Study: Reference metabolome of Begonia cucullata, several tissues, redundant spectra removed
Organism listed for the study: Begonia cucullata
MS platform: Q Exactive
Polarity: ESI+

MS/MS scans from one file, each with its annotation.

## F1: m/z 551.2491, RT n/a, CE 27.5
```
69.034: 3
70.066: 3
81.034: 3
81.071: 3
85.029: 3
105.070: 3
107.086: 6 <C8H11+>
121.101: 3
133.101: 29 <C10H13+>
135.081: 3
137.096: 16 <C9H13O+>
140.047: 5
155.071: 3
181.050: 100 <C9H9O4+>
191.143: 13 <C13H19O+>
199.060: 7 <C9H11O5+>
325.091: 3
343.103: 6 <C15H19O9+>
```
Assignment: C28H39O11+; most likely C28H38O11 as [M+H]+. No structure assigned. Likely class: Tannins. Estimated probability 0.94.
Candidates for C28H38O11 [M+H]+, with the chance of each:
0.22 COc1cc(C(=O)OCC2OC(OC(C)C=CC3C(C)=CC(=O)CC3(C)C)C(O)C(O)C2O)cc(OC)c1O (in silico)
0.78 other

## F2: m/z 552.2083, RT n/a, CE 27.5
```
70.066: 12
72.082: 7
84.081: 14
86.097: 9
120.081: 8
137.060: 15 <C8H9O2+>
201.054: 10 <C12H9O3+>
205.065: 10 <C15H9O+>
233.060: 9 <C16H9O2+>
237.091: 11 <C16H13O2+>
250.062: 9
265.086: 23 <C17H13O3+>
292.073: 8
293.081: 20 <C18H13O4+>
297.112: 10
307.097: 24
325.107: 100 <C19H17O5+>
343.118: 58 <C19H19O6+>
```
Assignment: C26H34NO12+; most likely C26H30O12 as [M+NH4]+. No structure assigned. Estimated probability 0.94.
Candidates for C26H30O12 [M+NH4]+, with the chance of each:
0.06 COc1cc(C2Oc3c(OC)cc(C=CC(=O)OC4OC(CO)C(O)C(O)C4O)cc3C2CO)ccc1O (in silico)
0.04 Aegineoside, COc1cc(C2Oc3c(OC)cc(C=CC(=O)O)cc3C2CO)ccc1OC1OC(CO)C(O)C(O)C1O
0.90 other

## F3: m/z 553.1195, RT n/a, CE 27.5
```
65.039: 6 <C5H5+>
67.055: 2
70.066: 2
82.042: 3
85.029: 5 <C4H5O2+>
89.039: 7 <C7H5+>
107.050: 2
110.037: 3
117.034: 7 <C8H5O+>
125.060: 2
135.044: 15 <C8H7O2+>
142.026: 3
145.028: 10 <C9H5O2+>
147.044: 4
163.039: 66 <C9H7O3+>
171.065: 3
181.050: 100 <C9H9O4+>
300.063: 3
```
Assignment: Ion formula probably C24H25O15+. Estimated probability 0.74.

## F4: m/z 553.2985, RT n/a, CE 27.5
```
55.055: 1 <C4H7+>
67.055: 2 <C5H7+>
79.055: 1 <C6H7+>
81.071: 2 <C6H9+>
83.011: 1 <C2H4NaO2+>
91.055: 1 <C7H7+>
93.070: 1 <C7H9+>
95.086: 1 <C7H11+>
107.086: 1 <C8H11+>
109.102: 1 <C8H13+>
185.042: 1 <C6H10NaO5+>
201.037: 1 <C6H10NaO6+>
203.053: 1 <C6H12NaO6+>
259.081: 2
331.099: 2
415.192: 1
483.221: 2 <C22H36NaO10+ (C5H10 lost)>
553.298: 100 <precursor>
```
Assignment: C27H46NaO10+; most likely C27H46O10 as [M+Na]+. No structure assigned. Estimated probability 0.97.

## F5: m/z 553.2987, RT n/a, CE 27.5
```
55.055: 1 <C4H7+>
67.055: 3 <C5H7+>
79.055: 1 <C6H7+>
81.034: 1 <C5H5O+>
81.071: 1 <C6H9+>
91.055: 1 <C7H7+>
93.071: 1 <C7H9+>
95.086: 1 <C7H11+>
107.086: 1 <C8H11+>
109.101: 2 <C8H13+>
185.042: 3 <C6H10NaO5+>
201.037: 1 <C6H10NaO6+>
275.074: 1 <C9H16NaO8+>
331.100: 3 <C12H20NaO9+>
373.147: 1 <C15H26NaO9+>
415.195: 1 <C18H32NaO9+>
483.219: 2
553.298: 100 <precursor>
```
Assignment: C27H46NaO10+; most likely C27H46O10 as [M+Na]+. No structure assigned. Estimated probability 0.96.

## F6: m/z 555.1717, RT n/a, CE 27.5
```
65.039: 5 <C5H5+>
67.055: 2
70.066: 2
71.050: 1
82.042: 2
85.029: 5 <C4H5O2+>
93.034: 1
97.065: 2
99.045: 5 <C5H7O2+>
110.037: 3
125.060: 2
141.055: 2
142.026: 3
153.055: 2
171.065: 3
181.050: 100 <C9H9O4+>
297.097: 1
357.118: 11 <C16H21O9+>
```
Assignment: C25H31O14+; most likely C25H30O14 as [M+H]+. No structure assigned. Estimated probability 0.78.

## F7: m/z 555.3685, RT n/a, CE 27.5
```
55.055: 27 <C4H7+>
67.055: 63 <C5H7+>
69.071: 28 <C5H9+>
79.055: 79 <C6H7+>
81.071: 85 <C6H9+>
91.055: 75 <C7H7+>
93.071: 58 <C7H9+>
95.086: 33 <C7H11+>
105.070: 56 <C8H9+>
107.086: 38 <C8H11+>
119.086: 39 <C9H11+>
131.086: 24 <C10H11+>
133.101: 24 <C10H13+>
145.101: 33 <C11H13+>
147.117: 28 <C11H15+>
257.190: 22 <C18H25O+>
275.201: 71 <C18H27O2+>
555.370: 100 <precursor>
```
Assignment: Ion formula C34H51O6+; adduct and structure open. Estimated probability 0.98.

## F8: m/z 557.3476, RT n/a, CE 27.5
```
55.055: 37 <C4H7+>
67.055: 43 <C5H7+>
79.055: 33 <C6H7+>
81.071: 38 <C6H9+>
91.055: 38 <C7H7+>
93.071: 28 <C7H9+>
97.102: 22 <C7H13+>
105.070: 32 <C8H9+>
107.086: 25 <C8H11+>
117.070: 21 <C9H9+>
119.086: 24 <C9H11+>
131.086: 27 <C10H11+>
145.101: 23 <C11H13+>
465.300: 39 <C30H41O4+ (C3H8O3 lost)>
483.310: 23 <C30H43O5+ (C3H6O2 lost)>
529.353: 44 <C32H49O6+ (CO lost)>
539.337: 88 <C33H47O6+ (H2O lost)>
557.348: 100 <precursor>
```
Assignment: Ion formula C33H49O7+; adduct and structure open. Estimated probability 0.97.

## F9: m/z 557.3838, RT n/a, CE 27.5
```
55.055: 19 <C4H7+>
67.055: 37 <C5H7+>
79.055: 29 <C6H7+>
81.071: 35 <C6H9+>
91.055: 31 <C7H7+>
93.070: 32 <C7H9+>
95.086: 27 <C7H11+>
105.070: 33 <C8H9+>
107.086: 19 <C8H11+>
119.086: 22 <C9H11+>
131.086: 23 <C10H11+>
143.086: 21 <C11H11+>
145.101: 19 <C11H13+>
171.117: 22 <C13H15+>
447.327: 20 <C31H43O2+>
465.337: 26 <C31H45O3+ (C3H8O3 lost)>
539.373: 100 <C34H51O5+ (H2O lost)>
557.383: 67 <precursor>
```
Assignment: Ion formula C34H53O6+; adduct and structure open. Estimated probability 1.00.

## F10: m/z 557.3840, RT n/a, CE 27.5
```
67.055: 34 <C5H7+>
79.055: 30 <C6H7+>
81.071: 38 <C6H9+>
91.055: 31 <C7H7+>
93.071: 31 <C7H9+>
95.086: 25 <C7H11+>
105.070: 28 <C8H9+>
119.086: 24 <C9H11+>
129.070: 19 <C10H9+>
131.086: 25 <C10H11+>
143.086: 22 <C11H11+>
145.101: 25 <C11H13+>
169.101: 22 <C13H13+>
171.117: 20 <C13H15+>
447.326: 20 <C31H43O2+>
465.337: 21 <C31H45O3+ (C3H8O3 lost)>
539.374: 100 <C34H51O5+ (H2O lost)>
557.385: 56 <precursor>
```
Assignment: Ion formula C34H53O6+; adduct and structure open. Estimated probability 1.00.

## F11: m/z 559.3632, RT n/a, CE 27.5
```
55.055: 26 <C4H7+>
67.055: 50 <C5H7+>
69.071: 16 <C5H9+>
79.055: 39 <C6H7+>
81.071: 48 <C6H9+>
91.055: 29 <C7H7+>
93.070: 40 <C7H9+>
95.086: 28 <C7H11+>
97.102: 17 <C7H13+>
105.070: 28 <C8H9+>
107.086: 26 <C8H11+>
119.086: 19 <C9H11+>
133.101: 25 <C10H13+>
315.232: 23 <C21H31O2+>
467.316: 17 <C30H43O4+ (C3H8O3 lost)>
531.367: 22
541.353: 60 <C33H49O6+ (H2O lost)>
559.364: 100 <precursor>
```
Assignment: Ion formula C33H51O7+; adduct and structure open. Estimated probability 0.95.

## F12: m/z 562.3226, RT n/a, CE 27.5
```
55.055: 11 <C4H7+>
67.055: 41 <C5H7+>
69.071: 11 <C5H9+>
79.055: 27 <C6H7+>
81.071: 43 <C6H9+>
91.055: 34 <C7H7+>
93.070: 28 <C7H9+>
95.086: 16 <C7H11+>
105.070: 28 <C8H9+>
107.086: 29 <C8H11+>
109.102: 38 <C8H13+>
133.101: 46 <C10H13+>
151.112: 21 <C10H15O+>
253.144: 37 <C14H21O4+>
271.154: 30 <C14H23O5+>
273.185: 23 <C18H25O2+>
291.195: 27 <C18H27O3+>
365.233: 100 <C21H33O5+>
```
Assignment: C27H48NO11+; most likely C27H44O11 as [M+NH4]+. No structure assigned. Estimated probability 0.99.

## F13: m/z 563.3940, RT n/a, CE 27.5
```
55.055: 40 <C4H7+>
67.055: 90 <C5H7+>
79.055: 58 <C6H7+>
81.071: 84 <C6H9+>
91.055: 55 <C7H7+>
93.071: 58 <C7H9+>
95.086: 60 <C7H11+>
105.070: 46 <C8H9+>
107.086: 38 <C8H11+>
109.102: 35 <C8H13+>
119.086: 42 <C9H11+>
121.102: 31 <C9H13+>
131.086: 29 <C10H11+>
133.101: 33 <C10H13+>
211.133: 30 <C12H19O3+>
527.373: 43 <C33H51O5+ (2 H2O lost)>
545.384: 100 <C33H53O6+ (H2O lost)>
563.395: 51 <precursor>
```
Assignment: Ion formula C33H55O7+; adduct and structure open. Estimated probability 0.96.

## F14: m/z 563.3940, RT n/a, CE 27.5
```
55.055: 40 <C4H7+>
67.055: 90 <C5H7+>
79.055: 58 <C6H7+>
81.071: 84 <C6H9+>
91.055: 55 <C7H7+>
93.071: 58 <C7H9+>
95.086: 60 <C7H11+>
105.070: 46 <C8H9+>
107.086: 38 <C8H11+>
109.102: 35 <C8H13+>
119.086: 42 <C9H11+>
121.102: 31 <C9H13+>
131.086: 29 <C10H11+>
133.101: 33 <C10H13+>
211.133: 30 <C12H19O3+>
527.373: 43 <C33H51O5+ (2 H2O lost)>
545.384: 100 <C33H53O6+ (H2O lost)>
563.395: 51 <precursor>
```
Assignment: Ion formula C33H55O7+; adduct and structure open. Estimated probability 0.96.

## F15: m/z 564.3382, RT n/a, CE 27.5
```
55.055: 14 <C4H7+>
67.055: 16 <C5H7+>
79.055: 13 <C6H7+>
81.071: 17 <C6H9+>
83.086: 13 <C6H11+>
91.055: 15 <C7H7+>
93.070: 15 <C7H9+>
95.086: 13 <C7H11+>
105.070: 17 <C8H9+>
119.086: 19 <C9H11+>
133.101: 19 <C10H13+>
145.101: 13 <C11H13+>
149.096: 15 <C10H13O+>
163.112: 16 <C11H15O+>
184.073: 14 <C9H12O4+•>
275.201: 60 <C18H27O2+>
349.237: 50
367.248: 100 <C21H35O5+>
```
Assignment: C27H50NO11+; most likely C27H46O11 as [M+NH4]+. No structure assigned. Estimated probability 0.96.

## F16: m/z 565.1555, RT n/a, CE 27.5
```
121.029: 49 <C7H5O2+>
295.060: 100 <C17H11O5+>
307.060: 71 <C18H11O5+>
321.076: 56 <C19H13O5+>
325.071: 92 <C18H13O6+>
337.071: 61 <C19H13O6+>
349.071: 62
379.081: 98
391.081: 45
397.092: 36 <C21H17O8+>
409.092: 71
427.103: 85 <C22H19O9+>
469.114: 40 <C24H21O10+ (C2H8O4 lost)>
481.113: 45 <C25H21O10+ (CH8O4 lost)>
499.124: 44 <C25H23O11+ (CH6O3 lost)>
511.124: 70 <C26H23O11+ (3 H2O lost)>
529.134: 69 <C26H25O12+ (2 H2O lost)>
547.145: 46 <C26H27O13+ (H2O lost)>
```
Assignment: [M+H]+, C26H28O14, OC1C(c2c(O)c(C3OCC(O)C(O)C3O)c(O)c3c(=O)cc(-c4ccc(O)cc4)oc23)OC(CO)C(O)C1O, Isoschaftoside [level 2] Alternative with the same formula: Schaftoside (O=c1cc(-c2ccc(O)cc2)oc2c(C3OCC(O)C(O)C3O)c(O)c(C3OC(CO)C(O)C(O)C3O)c(O)c12).

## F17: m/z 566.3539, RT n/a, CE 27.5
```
67.055: 19 <C5H7+>
79.055: 12 <C6H7+>
81.071: 19 <C6H9+>
85.102: 17 <C6H13+>
91.055: 12 <C7H7+>
93.071: 14 <C7H9+>
95.050: 10 <C6H7O+>
95.086: 11 <C7H11+>
107.086: 11 <C8H11+>
109.102: 10 <C8H13+>
113.096: 18 <C7H13O+>
165.128: 28 <C11H17O+>
184.074: 8
269.175: 11 <C15H25O4+>
277.216: 43 <C18H29O2+>
295.227: 80 <C18H31O3+>
351.253: 21
369.264: 100 <C21H37O5+>
```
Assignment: C27H52NO11+; most likely C27H48O11 as [M+NH4]+. No structure assigned. Estimated probability 0.97.

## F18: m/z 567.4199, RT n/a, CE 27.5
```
81.071: 43 <C6H9+>
91.055: 46 <C7H7+>
93.070: 58 <C7H9+>
95.086: 52 <C7H11+>
105.070: 61 <C8H9+>
107.086: 88 <C8H11+>
109.102: 45 <C8H13+>
119.086: 100 <C9H11+>
121.102: 69 <C9H13+>
131.086: 32 <C10H11+>
133.101: 71 <C10H13+>
135.117: 77 <C10H15+>
145.101: 59 <C11H13+>
157.101: 46 <C12H13+>
159.117: 41 <C12H15+>
173.132: 34 <C13H17+>
175.148: 48 <C13H19+>
567.420: 85 <precursor>
```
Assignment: C40H55O2+; most likely C40H54O2 as [M+H]+. No structure assigned. Estimated probability 0.85.
Candidates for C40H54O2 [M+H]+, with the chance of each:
0.11 Diatoxanthin, CC(C#CC1=C(C)CC(O)CC1(C)C)=CC=CC(C)=CC=CC=C(C)C=CC=C(C)C=CC1=C(C)CC(O)CC1(C)C
0.89 other

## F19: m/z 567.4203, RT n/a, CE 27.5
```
81.071: 54 <C6H9+>
91.055: 42 <C7H7+>
93.071: 47 <C7H9+>
95.086: 46 <C7H11+>
105.070: 89 <C8H9+>
107.086: 62 <C8H11+>
109.102: 43 <C8H13+>
119.086: 100 <C9H11+>
121.102: 67 <C9H13+>
131.086: 46 <C10H11+>
133.101: 66 <C10H13+>
135.117: 48 <C10H15+>
143.086: 32 <C11H11+>
145.101: 77 <C11H13+>
157.101: 48 <C12H13+>
159.117: 38 <C12H15+>
175.148: 33 <C13H19+>
567.420: 57 <precursor>
```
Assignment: C40H55O2+; most likely C40H54O2 as [M+H]+. No structure assigned. Estimated probability 0.85.
Candidates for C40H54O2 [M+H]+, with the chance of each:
0.11 Diatoxanthin, CC(C#CC1=C(C)CC(O)CC1(C)C)=CC=CC(C)=CC=CC=C(C)C=CC=C(C)C=CC1=C(C)CC(O)CC1(C)C
0.89 other

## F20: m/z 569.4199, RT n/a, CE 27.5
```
55.055: 36 <C4H7+>
67.055: 47 <C5H7+>
79.055: 53 <C6H7+>
81.071: 54 <C6H9+>
83.086: 31 <C6H11+>
91.055: 66 <C7H7+>
93.070: 60 <C7H9+>
95.050: 27 <C6H7O+>
95.086: 47 <C7H11+>
105.070: 50 <C8H9+>
107.086: 36 <C8H11+>
119.086: 57 <C9H11+>
121.102: 30 <C9H13+>
133.101: 35 <C10H13+>
145.101: 31 <C11H13+>
149.096: 31 <C10H13O+>
275.201: 100 <C18H27O2+>
569.425: 37 <precursor>
```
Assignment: Ion formula C36H57O5+; adduct and structure open. Estimated probability 0.93.

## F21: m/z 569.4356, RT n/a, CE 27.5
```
81.071: 40
91.055: 33
93.070: 52 <C7H9+>
95.086: 32 <C7H11+>
105.070: 62 <C8H9+>
107.086: 38 <C8H11+>
119.086: 100 <C9H11+>
121.101: 46 <C9H13+>
131.086: 26 <C10H11+>
133.101: 61 <C10H13+>
135.117: 24 <C10H15+>
143.086: 22 <C11H11+>
145.101: 62 <C11H13+>
157.101: 35 <C12H13+>
159.117: 32 <C12H15+>
171.117: 24 <C13H15+>
175.148: 27 <C13H19+>
211.148: 23 <C16H19+>
```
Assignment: Formula C40H56O2, ion [M+H]+. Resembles Zeaxanthin (CC(C=CC=C(C)C=CC1=C(C)CC(O)CC1(C)C)=CC=CC=C(C)C=CC=C(C)C=CC1=C(C)CC(O)CC1(C)C) but not peak for peak; possibly an isomer.

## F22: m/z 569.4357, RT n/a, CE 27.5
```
79.055: 26
81.071: 47
91.055: 43
93.071: 49 <C7H9+>
95.086: 35 <C7H11+>
105.070: 77 <C8H9+>
107.086: 42 <C8H11+>
109.102: 28 <C8H13+>
119.086: 100 <C9H11+>
121.102: 42 <C9H13+>
131.086: 32 <C10H11+>
133.101: 59 <C10H13+>
135.117: 27 <C10H15+>
145.101: 64 <C11H13+>
147.117: 28 <C11H15+>
157.101: 33 <C12H13+>
159.117: 26 <C12H15+>
175.149: 31 <C13H19+>
```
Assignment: [M+H]+ of C40H56O2. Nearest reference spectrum Zeaxanthin, C(C=CC=C(C)C=CC=C(C)C=CC1=C(C)CC(O)CC1(C)C)=C(C)C=CC=C(C)C=CC1=C(C)CC(O)CC1(C)C; the fit is partial, so an isomer is as likely.

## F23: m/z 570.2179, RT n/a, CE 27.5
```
70.066: 14
84.082: 10
91.055: 10 <C7H7+>
119.050: 14 <C8H7O+>
137.060: 30 <C8H9O2+>
147.044: 15 <C9H7O2+>
161.060: 10 <C10H9O2+>
162.068: 13 <C10H10O2+•>
163.039: 13 <C9H7O3+>
173.060: 15 <C11H9O2+>
181.049: 18 <C9H9O4+>
201.055: 100 <C12H9O3+>
219.065: 35 <C12H11O4+>
265.087: 13 <C17H13O3+>
307.096: 11
325.107: 50
343.118: 15 <C19H19O6+>
355.117: 39
```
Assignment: C26H36NO13+; most likely C26H32O13 as [M+NH4]+. No structure assigned. Estimated probability 0.95.
Candidates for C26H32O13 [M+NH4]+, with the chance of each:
0.08 COc1cc(C=CC(=O)O)ccc1OC(CO)C(O)c1ccc(OC2OC(CO)C(O)C(O)C2O)c(OC)c1
0.05 COc1cc(C(OC2OC(CO)C(O)C(O)C2O)C(CO)Oc2ccc(C=CC(=O)O)cc2OC)ccc1O (in silico)
0.87 other

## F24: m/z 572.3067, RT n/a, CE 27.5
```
72.045: 18 <C3H6NO+>
90.056: 40 <C3H8NO2+>
98.024: 17 <C4H4NO2+>
109.029: 23 <C6H5O2+>
116.035: 18 <C4H6NO3+>
124.076: 24 <C7H10NO+>
127.039: 19 <C6H7O3+>
133.101: 81 <C10H13+>
137.096: 57 <C9H13O+>
142.086: 18 <C7H12NO2+>
184.097: 32 <C9H14NO3+>
202.107: 81 <C9H16NO4+>
220.118: 25 <C9H18NO5+>
328.139: 82 <C15H22NO7+>
346.150: 24 <C15H24NO8+>
364.160: 100 <C15H26NO9+>
442.244: 20 <C22H36NO8+>
554.295: 18
```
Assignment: Ion formula C28H46NO11+; adduct and structure open. Estimated probability 0.98.

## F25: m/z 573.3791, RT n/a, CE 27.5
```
55.019: 45 <C3H3O+>
67.055: 49 <C5H7+>
69.071: 28 <C5H9+>
79.055: 50 <C6H7+>
81.071: 51 <C6H9+>
91.055: 63 <C7H7+>
93.070: 50 <C7H9+>
95.086: 32 <C7H11+>
97.065: 73 <C6H9O+>
105.070: 69 <C8H9+>
107.050: 22 <C7H7O+>
119.086: 37 <C9H11+>
133.101: 29 <C10H13+>
147.117: 27 <C11H15+>
275.201: 100 <C18H27O2+>
281.175: 51 <C16H25O4+>
349.237: 28 <C21H33O4+>
555.368: 62 <C34H51O6+ (H2O lost)>
```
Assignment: Ion formula C34H53O7+; adduct and structure open. Estimated probability 0.95.

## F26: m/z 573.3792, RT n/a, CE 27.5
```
55.055: 49 <C4H7+>
67.055: 79 <C5H7+>
79.055: 100 <C6H7+>
81.071: 80 <C6H9+>
83.086: 33 <C6H11+>
91.055: 85 <C7H7+>
93.071: 86 <C7H9+>
95.050: 65 <C6H7O+>
95.086: 47 <C7H11+>
105.070: 63 <C8H9+>
107.086: 41 <C8H11+>
119.086: 45 <C9H11+>
147.117: 38 <C11H15+>
223.133: 40 <C13H19O3+>
275.201: 67 <C18H27O2+>
281.175: 35 <C16H25O4+>
555.369: 43 <C34H51O6+ (H2O lost)>
573.380: 87 <precursor>
```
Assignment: Ion formula C34H53O7+; adduct and structure open. Estimated probability 0.95.

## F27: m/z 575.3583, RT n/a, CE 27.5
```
55.055: 49 <C4H7+>
67.055: 92 <C5H7+>
69.071: 36 <C5H9+>
79.055: 84 <C6H7+>
81.071: 100 <C6H9+>
91.055: 81 <C7H7+>
93.070: 85 <C7H9+>
95.086: 50 <C7H11+>
105.070: 73 <C8H9+>
107.086: 52 <C8H11+>
119.086: 62 <C9H11+>
131.086: 38 <C10H11+>
133.101: 66 <C10H13+>
145.101: 36 <C11H13+>
259.206: 50 <C18H27O+>
539.337: 71 <C33H47O6+ (2 H2O lost)>
557.347: 75 <C33H49O7+ (H2O lost)>
575.359: 73 <precursor>
```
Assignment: Ion formula C33H51O8+; adduct and structure open. Estimated probability 0.93.

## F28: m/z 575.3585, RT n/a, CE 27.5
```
55.055: 45 <C4H7+>
67.055: 66 <C5H7+>
79.055: 67 <C6H7+>
81.034: 74 <C5H5O+>
81.071: 100 <C6H9+>
83.086: 33 <C6H11+>
91.055: 62 <C7H7+>
93.071: 55 <C7H9+>
95.050: 43 <C6H7O+>
105.070: 45 <C8H9+>
107.086: 33 <C8H11+>
119.086: 50 <C9H11+>
193.123: 32 <C12H17O2+>
211.133: 34 <C12H19O3+>
273.185: 51 <C18H25O2+>
291.196: 49 <C18H27O3+>
557.348: 59 <C33H49O7+ (H2O lost)>
575.359: 89 <precursor>
```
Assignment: Ion formula C33H51O8+; adduct and structure open. Estimated probability 0.93.

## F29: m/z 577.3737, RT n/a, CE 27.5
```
55.055: 38 <C4H7+>
67.055: 68 <C5H7+>
79.055: 67 <C6H7+>
81.034: 28 <C5H5O+>
81.071: 100 <C6H9+>
83.086: 30 <C6H11+>
91.055: 49 <C7H7+>
93.071: 58 <C7H9+>
95.050: 40 <C6H7O+>
95.086: 31 <C7H11+>
105.070: 34 <C8H9+>
107.086: 44 <C8H11+>
119.086: 33 <C9H11+>
121.102: 27 <C9H13+>
269.175: 30 <C15H25O4+>
291.196: 45 <C18H27O3+>
559.364: 40 <C33H51O7+ (H2O lost)>
577.375: 52 <precursor>
```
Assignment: Ion formula C33H53O8+; adduct and structure open. Estimated probability 0.96.
